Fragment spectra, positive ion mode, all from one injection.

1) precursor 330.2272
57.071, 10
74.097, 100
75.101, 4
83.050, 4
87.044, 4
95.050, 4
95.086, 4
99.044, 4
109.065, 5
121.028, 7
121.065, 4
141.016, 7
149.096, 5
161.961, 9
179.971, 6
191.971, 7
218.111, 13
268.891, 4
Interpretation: Composition C17H32NO5+; not identified further. tR 197 s.
Annotated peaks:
- 57.071 = C4H9+
- 74.097 = C4H12N+
- 83.050 = C5H7O+
- 99.044 = C5H7O2+
- 109.065 = C7H9O+
- 121.028 = C7H5O2+
- 149.096 = C10H13O+

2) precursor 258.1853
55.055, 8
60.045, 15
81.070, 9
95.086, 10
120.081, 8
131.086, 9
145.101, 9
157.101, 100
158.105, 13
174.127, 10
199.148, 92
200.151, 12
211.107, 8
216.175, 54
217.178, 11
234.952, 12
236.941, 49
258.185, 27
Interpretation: Composition C17H24NO+; not identified further. tR 308 s.
Annotated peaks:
- 55.055 = C4H7+
- 60.045 = C2H6NO+
- 81.070 = C6H9+
- 95.086 = C7H11+
- 120.081 = C8H10N+
- 131.086 = C10H11+
- 145.101 = C11H13+
- 157.101 = C12H13+
- 174.127 = C12H16N+
- 199.148 = C15H19+
- 216.175 = C15H22N+
- 258.185 = C17H24NO+ (precursor)

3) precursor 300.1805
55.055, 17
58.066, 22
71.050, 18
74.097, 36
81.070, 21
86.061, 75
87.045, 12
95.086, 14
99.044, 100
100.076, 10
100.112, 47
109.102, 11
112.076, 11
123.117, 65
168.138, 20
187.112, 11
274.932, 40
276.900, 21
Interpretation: Composition C15H26NO5+; not identified further. tR 305 s.
Annotated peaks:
- 55.055 = C4H7+
- 71.050 = C4H7O+
- 81.070 = C6H9+
- 87.045 = C4H7O2+
- 95.086 = C7H11+
- 99.044 = C5H7O2+
- 109.102 = C8H13+
- 123.117 = C9H15+
- 168.138 = C10H18NO+
- 187.112 = C13H15O+

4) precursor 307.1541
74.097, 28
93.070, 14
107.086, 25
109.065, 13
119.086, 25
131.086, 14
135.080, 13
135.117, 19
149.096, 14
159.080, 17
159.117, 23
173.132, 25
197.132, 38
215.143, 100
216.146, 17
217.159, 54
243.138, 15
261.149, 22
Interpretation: C17H23O5+; most likely C17H22O5 as [M+H]+. No structure assigned. tR 267 s.
Possible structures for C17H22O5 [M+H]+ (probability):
- Tenulin, CC1CC2OC(=O)C3(C)C2C(OC3(C)O)C2(C)C(=O)C=CC12: 0.24
- CC1CCC23C4C(=O)OC2(C1)OC1OC(=O)C4C1(C)C3(C)C: 0.08
- CC12C(=O)OC3CC4C(=O)CCCC4C4(CCC1(O)OC4)C32: 0.05
- not listed: 0.63
Annotated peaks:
- 93.070 = C7H9+
- 107.086 = C8H11+
- 109.065 = C7H9O+
- 119.086 = C9H11+
- 131.086 = C10H11+
- 135.080 = C9H11O+
- 135.117 = C10H15+
- 149.096 = C10H13O+
- 159.080 = C11H11O+
- 159.117 = C12H15+
- 173.132 = C13H17+
- 197.132 = C15H17+
- 215.143 = C15H19O+
- 217.159 = C15H21O+
- 243.138 = C16H19O2+
- 261.149 = C16H21O3+

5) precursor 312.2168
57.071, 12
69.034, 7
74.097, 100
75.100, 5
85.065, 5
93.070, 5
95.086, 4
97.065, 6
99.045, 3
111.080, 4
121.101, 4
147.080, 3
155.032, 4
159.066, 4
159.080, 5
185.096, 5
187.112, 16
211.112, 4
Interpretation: Composition C17H30NO4+; not identified further. tR 232 s.
Annotated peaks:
- 57.071 = C4H9+
- 69.034 = C4H5O+
- 74.097 = C4H12N+
- 85.065 = C5H9O+
- 93.070 = C7H9+
- 95.086 = C7H11+
- 97.065 = C6H9O+
- 111.080 = C7H11O+
- 121.101 = C9H13+
- 159.066 = C7H11O4+
- 159.080 = C11H11O+

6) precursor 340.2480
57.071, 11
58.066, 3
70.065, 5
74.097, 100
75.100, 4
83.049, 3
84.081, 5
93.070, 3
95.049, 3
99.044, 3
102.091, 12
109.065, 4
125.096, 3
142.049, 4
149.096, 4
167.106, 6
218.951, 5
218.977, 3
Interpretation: Composition C19H34NO4+; not identified further. tR 214 s.
Annotated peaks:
- 57.071 = C4H9+
- 149.096 = C10H13O+
- 167.106 = C10H15O2+

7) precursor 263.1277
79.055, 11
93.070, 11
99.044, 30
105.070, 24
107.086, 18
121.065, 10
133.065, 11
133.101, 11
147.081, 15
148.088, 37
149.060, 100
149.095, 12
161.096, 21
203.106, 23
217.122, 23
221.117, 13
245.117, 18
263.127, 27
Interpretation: Composition C15H19O4+; not identified further. tR 314 s.
Annotated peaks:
- 79.055 = C6H7+
- 93.070 = C7H9+
- 99.044 = C5H7O2+
- 105.070 = C8H9+
- 107.086 = C8H11+
- 121.065 = C8H9O+
- 133.065 = C9H9O+
- 133.101 = C10H13+
- 147.081 = C10H11O+
- 148.088 = C10H12O+•
- 149.060 = C9H9O2+
- 161.096 = C11H13O+
- 203.106 = C13H15O2+
- 217.122 = C14H17O2+
- 221.117 = C13H17O3+
- 245.117 = C15H17O3+
- 263.127 = C15H19O4+ (precursor)

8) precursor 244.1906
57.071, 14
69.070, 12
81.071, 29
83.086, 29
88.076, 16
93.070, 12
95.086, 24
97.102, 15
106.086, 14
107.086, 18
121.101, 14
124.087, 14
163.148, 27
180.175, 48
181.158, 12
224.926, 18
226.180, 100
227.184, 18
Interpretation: C13H26NO3+; most likely C13H25NO3 as [M+H]+. No structure assigned. Likely class: Fatty Acyls. tR 329 s.
Possible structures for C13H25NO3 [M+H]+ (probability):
- 13-amino-13-oxotridecanoic acid, NC(=O)CCCCCCCCCCCC(=O)O (in silico): 0.21
- not listed: 0.79
Annotated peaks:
- 57.071 = C4H9+
- 69.070 = C5H9+
- 81.071 = C6H9+
- 83.086 = C6H11+
- 88.076 = C4H10NO+
- 93.070 = C7H9+
- 95.086 = C7H11+
- 97.102 = C7H13+
- 106.086 = C4H12NO2+
- 107.086 = C8H11+
- 121.101 = C9H13+
- 163.148 = C12H19+
- 180.175 = C12H22N+
- 181.158 = C12H21O+
- 226.180 = C13H24NO2+

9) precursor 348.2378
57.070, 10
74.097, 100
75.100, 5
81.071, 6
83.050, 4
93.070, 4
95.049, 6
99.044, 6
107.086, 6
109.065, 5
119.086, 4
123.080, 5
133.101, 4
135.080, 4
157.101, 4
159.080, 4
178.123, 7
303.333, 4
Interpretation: Composition C17H34NO6+; not identified further. tR 200 s.
Annotated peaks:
- 57.070 = C4H9+
- 74.097 = C4H12N+
- 81.071 = C6H9+
- 83.050 = C5H7O+
- 93.070 = C7H9+
- 95.049 = C6H7O+
- 99.044 = C5H7O2+
- 107.086 = C8H11+
- 109.065 = C7H9O+
- 119.086 = C9H11+
- 123.080 = C8H11O+
- 159.080 = C11H11O+
- 178.123 = C11H16NO+

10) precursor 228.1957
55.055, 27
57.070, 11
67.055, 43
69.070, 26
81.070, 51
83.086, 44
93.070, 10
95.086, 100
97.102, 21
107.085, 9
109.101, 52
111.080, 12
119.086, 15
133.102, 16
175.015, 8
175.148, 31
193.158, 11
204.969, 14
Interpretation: Composition C13H26NO2+; not identified further. tR 370 s.
Annotated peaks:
- 55.055 = C4H7+
- 57.070 = C4H9+
- 67.055 = C5H7+
- 69.070 = C5H9+
- 81.070 = C6H9+
- 83.086 = C6H11+
- 93.070 = C7H9+
- 95.086 = C7H11+
- 97.102 = C7H13+
- 107.085 = C8H11+
- 109.101 = C8H13+
- 111.080 = C7H11O+
- 119.086 = C9H11+
- 133.102 = C10H13+
- 175.148 = C13H19+
- 193.158 = C13H21O+

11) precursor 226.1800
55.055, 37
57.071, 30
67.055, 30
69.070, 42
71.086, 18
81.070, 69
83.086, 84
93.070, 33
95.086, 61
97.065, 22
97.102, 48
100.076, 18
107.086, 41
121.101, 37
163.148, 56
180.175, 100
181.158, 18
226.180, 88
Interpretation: Composition C13H24NO2+; not identified further. tR 329 s.
Possible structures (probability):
- 13-amino-13-oxotridecanoic acid, NC(=O)CCCCCCCCCCCC(=O)O as [M+H-H2O]+ (in silico): 0.09
- azacyclotetradecane-2,14-dione, O=C1CCCCCCCCCCCC(=O)N1 as [M+H]+: 0.03
- 12-(methylamino)-12-oxododecanoic acid, CNC(=O)CCCCCCCCCCC(=O)O as [M+H-H2O]+: 0.03
- not listed: 0.85
Annotated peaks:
- 55.055 = C4H7+
- 57.071 = C4H9+
- 67.055 = C5H7+
- 69.070 = C5H9+
- 71.086 = C5H11+
- 81.070 = C6H9+
- 83.086 = C6H11+
- 93.070 = C7H9+
- 95.086 = C7H11+
- 97.065 = C6H9O+
- 97.102 = C7H13+
- 100.076 = C5H10NO+
- 107.086 = C8H11+
- 121.101 = C9H13+
- 163.148 = C12H19+
- 180.175 = C12H22N+
- 181.158 = C12H21O+
- 226.180 = C13H24NO2+ (precursor)

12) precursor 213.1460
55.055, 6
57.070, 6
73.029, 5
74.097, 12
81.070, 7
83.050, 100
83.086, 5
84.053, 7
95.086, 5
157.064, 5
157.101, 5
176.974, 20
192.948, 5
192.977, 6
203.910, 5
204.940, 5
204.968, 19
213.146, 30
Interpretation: C10H22NaO3+; most likely C10H22O3 as [M+Na]+. No structure assigned. Another ion of the same compound would help confirm this. tR 261 s.
Annotated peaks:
- 55.055 = C4H7+
- 57.070 = C4H9+
- 73.029 = C3H5O2+
- 81.070 = C6H9+
- 83.050 = C5H7O+
- 83.086 = C6H11+
- 95.086 = C7H11+
- 213.146 = C10H22NaO3+ (precursor)

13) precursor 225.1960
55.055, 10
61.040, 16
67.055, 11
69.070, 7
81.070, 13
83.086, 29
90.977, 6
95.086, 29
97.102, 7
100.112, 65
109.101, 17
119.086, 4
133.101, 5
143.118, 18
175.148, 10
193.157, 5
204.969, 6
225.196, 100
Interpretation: C13H25N2O+; most likely C13H24N2O as [M+H]+. No structure assigned. tR 368 s.
Annotated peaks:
- 55.055 = C4H7+
- 67.055 = C5H7+
- 69.070 = C5H9+
- 81.070 = C6H9+
- 83.086 = C6H11+
- 95.086 = C7H11+
- 97.102 = C7H13+
- 100.112 = C6H14N+
- 109.101 = C8H13+
- 119.086 = C9H11+
- 133.101 = C10H13+
- 143.118 = C7H15N2O+
- 225.196 = C13H25N2O+ (precursor)

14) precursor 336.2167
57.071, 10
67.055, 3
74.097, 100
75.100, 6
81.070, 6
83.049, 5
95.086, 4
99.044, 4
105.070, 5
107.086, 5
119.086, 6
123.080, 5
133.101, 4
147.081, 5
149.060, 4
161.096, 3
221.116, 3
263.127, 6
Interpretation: Composition C19H30NO4+; not identified further. tR 314 s.
Annotated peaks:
- 57.071 = C4H9+
- 81.070 = C6H9+
- 83.049 = C5H7O+
- 95.086 = C7H11+
- 99.044 = C5H7O2+
- 105.070 = C8H9+
- 107.086 = C8H11+
- 119.086 = C9H11+
- 123.080 = C8H11O+
- 133.101 = C10H13+
- 147.081 = C10H11O+
- 149.060 = C9H9O2+

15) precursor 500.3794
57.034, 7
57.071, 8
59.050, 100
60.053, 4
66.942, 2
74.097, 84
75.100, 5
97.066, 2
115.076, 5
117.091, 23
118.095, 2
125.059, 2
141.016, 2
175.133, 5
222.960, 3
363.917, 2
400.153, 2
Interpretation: Composition C24H54NO9+; not identified further. tR 324 s.
Annotated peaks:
- 57.034 = C3H5O+
- 57.071 = C4H9+
- 59.050 = C3H7O+
- 115.076 = C6H11O2+
- 117.091 = C6H13O2+
- 175.133 = C9H19O3+

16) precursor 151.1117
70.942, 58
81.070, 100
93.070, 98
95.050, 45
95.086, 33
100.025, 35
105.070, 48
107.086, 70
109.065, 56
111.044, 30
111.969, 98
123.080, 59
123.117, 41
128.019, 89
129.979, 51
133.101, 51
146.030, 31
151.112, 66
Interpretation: Composition C10H15O+; not identified further. tR 233 s.
Annotated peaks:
- 81.070 = C6H9+
- 93.070 = C7H9+
- 95.050 = C6H7O+
- 95.086 = C7H11+
- 105.070 = C8H9+
- 107.086 = C8H11+
- 109.065 = C7H9O+
- 123.080 = C8H11O+
- 123.117 = C9H15+
- 133.101 = C10H13+
- 151.112 = C10H15O+ (precursor)

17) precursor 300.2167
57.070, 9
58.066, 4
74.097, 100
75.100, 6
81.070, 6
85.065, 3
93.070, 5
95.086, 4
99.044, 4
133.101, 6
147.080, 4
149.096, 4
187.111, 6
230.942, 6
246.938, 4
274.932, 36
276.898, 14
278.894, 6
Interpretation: Composition C16H30NO4+; not identified further. tR 214 s.
Annotated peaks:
- 57.070 = C4H9+
- 81.070 = C6H9+
- 93.070 = C7H9+
- 95.086 = C7H11+
- 133.101 = C10H13+
- 149.096 = C10H13O+

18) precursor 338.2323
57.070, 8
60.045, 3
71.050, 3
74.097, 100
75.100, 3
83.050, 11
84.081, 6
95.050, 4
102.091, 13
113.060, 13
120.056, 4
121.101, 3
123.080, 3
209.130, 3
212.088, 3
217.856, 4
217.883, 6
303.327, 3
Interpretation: Composition C19H32NO4+; not identified further. tR 243 s.
Annotated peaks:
- 57.070 = C4H9+
- 83.050 = C5H7O+
- 95.050 = C6H7O+
- 113.060 = C6H9O2+

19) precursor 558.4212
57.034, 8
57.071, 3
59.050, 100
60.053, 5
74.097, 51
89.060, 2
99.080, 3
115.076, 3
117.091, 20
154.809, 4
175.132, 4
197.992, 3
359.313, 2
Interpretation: Composition C27H60NO10+; not identified further. Likely class: Organooxygen compounds. tR 359 s.
Annotated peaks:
- 57.034 = C3H5O+
- 59.050 = C3H7O+
- 117.091 = C6H13O2+

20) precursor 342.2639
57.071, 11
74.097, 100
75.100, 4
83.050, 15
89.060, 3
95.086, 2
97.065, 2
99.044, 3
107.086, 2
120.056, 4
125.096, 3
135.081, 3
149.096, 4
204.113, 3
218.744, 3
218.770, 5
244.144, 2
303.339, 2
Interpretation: Composition C19H36NO4+; not identified further. tR 241 s.
Annotated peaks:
- 57.071 = C4H9+
- 74.097 = C4H12N+
- 83.050 = C5H7O+
- 149.096 = C10H13O+

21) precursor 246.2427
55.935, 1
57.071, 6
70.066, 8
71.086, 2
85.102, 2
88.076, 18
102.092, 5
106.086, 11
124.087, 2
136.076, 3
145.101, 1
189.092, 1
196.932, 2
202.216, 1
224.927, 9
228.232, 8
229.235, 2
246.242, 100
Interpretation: Composition C14H32NO2+; not identified further. tR 321 s.
Annotated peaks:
- 57.071 = C4H9+
- 71.086 = C5H11+
- 85.102 = C6H13+
- 202.216 = C12H28NO+
- 228.232 = C14H30NO+
- 246.242 = C14H32NO2+ (precursor)

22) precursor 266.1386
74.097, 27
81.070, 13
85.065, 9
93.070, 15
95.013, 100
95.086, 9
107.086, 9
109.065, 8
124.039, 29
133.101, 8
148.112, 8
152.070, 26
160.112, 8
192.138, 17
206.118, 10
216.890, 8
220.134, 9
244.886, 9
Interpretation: Composition C14H20NO4+; not identified further. tR 280 s.
Annotated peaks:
- 74.097 = C4H12N+
- 81.070 = C6H9+
- 85.065 = C5H9O+
- 93.070 = C7H9+
- 95.013 = C5H3O2+
- 95.086 = C7H11+
- 107.086 = C8H11+
- 109.065 = C7H9O+
- 124.039 = C6H6NO2+
- 133.101 = C10H13+
- 148.112 = C10H14N+
- 152.070 = C8H10NO2+
- 160.112 = C11H14N+
- 192.138 = C12H18NO+
- 206.118 = C12H16NO2+
- 220.134 = C13H18NO2+

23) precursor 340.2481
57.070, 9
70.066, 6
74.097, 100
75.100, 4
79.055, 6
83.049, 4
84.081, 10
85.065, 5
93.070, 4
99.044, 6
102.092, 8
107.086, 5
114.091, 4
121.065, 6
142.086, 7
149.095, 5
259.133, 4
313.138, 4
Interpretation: Composition C19H34NO4+; not identified further. tR 272 s.
Annotated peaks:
- 57.070 = C4H9+
- 79.055 = C6H7+
- 83.049 = C5H7O+
- 85.065 = C5H9O+
- 93.070 = C7H9+
- 99.044 = C5H7O2+
- 107.086 = C8H11+
- 121.065 = C8H9O+

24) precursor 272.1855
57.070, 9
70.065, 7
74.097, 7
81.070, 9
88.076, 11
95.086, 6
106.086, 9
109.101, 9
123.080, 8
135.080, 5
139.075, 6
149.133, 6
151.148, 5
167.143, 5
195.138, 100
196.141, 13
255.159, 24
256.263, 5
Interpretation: C14H26NO4+; most likely C14H22O4 as [M+NH4]+. No structure assigned. tR 375 s.
Possible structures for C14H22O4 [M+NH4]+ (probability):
- CCC1(C(C)C)OC(=O)C(=C(C)OC(C)=O)C1C: 0.16
- CC(C)(C)CC(C)(C)C1=CC(=O)OC1CC(=O)O: 0.06
- CCC1(CC)OC(=O)C(=C(C)OC(C)=O)C1(C)C: 0.05
- not listed: 0.73
Annotated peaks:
- 57.070 = C4H9+
- 81.070 = C6H9+
- 95.086 = C7H11+
- 109.101 = C8H13+
- 123.080 = C8H11O+
- 135.080 = C9H11O+
- 139.075 = C8H11O2+
- 149.133 = C11H17+
- 151.148 = C11H19+
- 167.143 = C11H19O+
- 195.138 = C12H19O2+

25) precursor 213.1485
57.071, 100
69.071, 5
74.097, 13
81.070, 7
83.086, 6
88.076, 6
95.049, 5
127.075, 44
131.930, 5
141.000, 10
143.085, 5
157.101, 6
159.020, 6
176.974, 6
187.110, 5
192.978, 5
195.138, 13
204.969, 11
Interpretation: Composition C12H21O3+; not identified further. Another ion of the same compound would help confirm this. tR 382 s.
Annotated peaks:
- 57.071 = C4H9+
- 69.071 = C5H9+
- 81.070 = C6H9+
- 83.086 = C6H11+
- 95.049 = C6H7O+
- 127.075 = C7H11O2+
- 195.138 = C12H19O2+

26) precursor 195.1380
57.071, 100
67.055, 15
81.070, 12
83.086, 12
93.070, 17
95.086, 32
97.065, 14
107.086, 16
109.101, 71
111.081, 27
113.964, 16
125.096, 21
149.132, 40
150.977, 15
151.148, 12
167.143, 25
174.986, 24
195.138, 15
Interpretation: Composition C12H19O2+; not identified further. tR 374 s.
Annotated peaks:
- 57.071 = C4H9+
- 67.055 = C5H7+
- 81.070 = C6H9+
- 83.086 = C6H11+
- 93.070 = C7H9+
- 95.086 = C7H11+
- 97.065 = C6H9O+
- 107.086 = C8H11+
- 109.101 = C8H13+
- 111.081 = C7H11O+
- 125.096 = C8H13O+
- 149.132 = C11H17+
- 151.148 = C11H19+
- 167.143 = C11H19O+
- 195.138 = C12H19O2+ (precursor)

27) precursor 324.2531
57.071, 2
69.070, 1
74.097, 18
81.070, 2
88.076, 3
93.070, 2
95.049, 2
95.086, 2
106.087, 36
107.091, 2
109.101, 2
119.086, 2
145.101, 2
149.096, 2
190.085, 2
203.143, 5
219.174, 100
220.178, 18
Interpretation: C19H34NO3+; most likely C19H33NO3 as [M+H]+. No structure assigned. Likely class: Benzene and substituted derivatives. tR 296 s.
Possible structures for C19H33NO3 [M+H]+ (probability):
- 4-[[bis(2-hydroxyethyl)amino]methyl]-2,6-ditert-butylphenol, CC(C)(C)c1cc(CN(CCO)CCO)cc(C(C)(C)C)c1O: 0.47
- not listed: 0.53
Annotated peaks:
- 74.097 = C4H12N+
- 106.087 = C4H12NO2+
- 219.174 = C15H23O+

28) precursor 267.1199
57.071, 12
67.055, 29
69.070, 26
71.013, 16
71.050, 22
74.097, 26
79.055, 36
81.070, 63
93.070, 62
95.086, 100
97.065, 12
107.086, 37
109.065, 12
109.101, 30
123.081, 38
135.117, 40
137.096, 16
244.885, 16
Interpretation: Composition C12H20NaO5+; not identified further. Another ion of the same compound would help confirm this. tR 351 s.
Annotated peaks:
- 57.071 = C4H9+
- 67.055 = C5H7+
- 69.070 = C5H9+
- 71.013 = C3H3O2+
- 71.050 = C4H7O+
- 79.055 = C6H7+
- 81.070 = C6H9+
- 93.070 = C7H9+
- 95.086 = C7H11+
- 97.065 = C6H9O+
- 107.086 = C8H11+
- 109.065 = C7H9O+
- 109.101 = C8H13+
- 123.081 = C8H11O+
- 135.117 = C10H15+
- 137.096 = C9H13O+

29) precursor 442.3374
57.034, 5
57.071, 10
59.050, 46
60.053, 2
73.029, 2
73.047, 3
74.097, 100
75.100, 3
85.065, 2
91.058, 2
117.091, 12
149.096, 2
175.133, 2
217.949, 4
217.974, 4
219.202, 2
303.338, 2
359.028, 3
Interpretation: Composition C21H48NO8+; not identified further. Likely class: Organooxygen compounds. tR 285 s.
Annotated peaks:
- 57.034 = C3H5O+
- 57.071 = C4H9+
- 59.050 = C3H7O+
- 117.091 = C6H13O2+

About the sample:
Source given for the study: environmental samples
Acquired on: Q Exactive HF
Preparation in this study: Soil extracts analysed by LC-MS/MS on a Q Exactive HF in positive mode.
This injection: material: forest soil; method: positive mode LC-MS/MS, Q Exactive HF; setting: forest
Study: Tuebingen Forest Soil Meta-Metabolome
Tags: Soil, Meta-Metabolome
Accession: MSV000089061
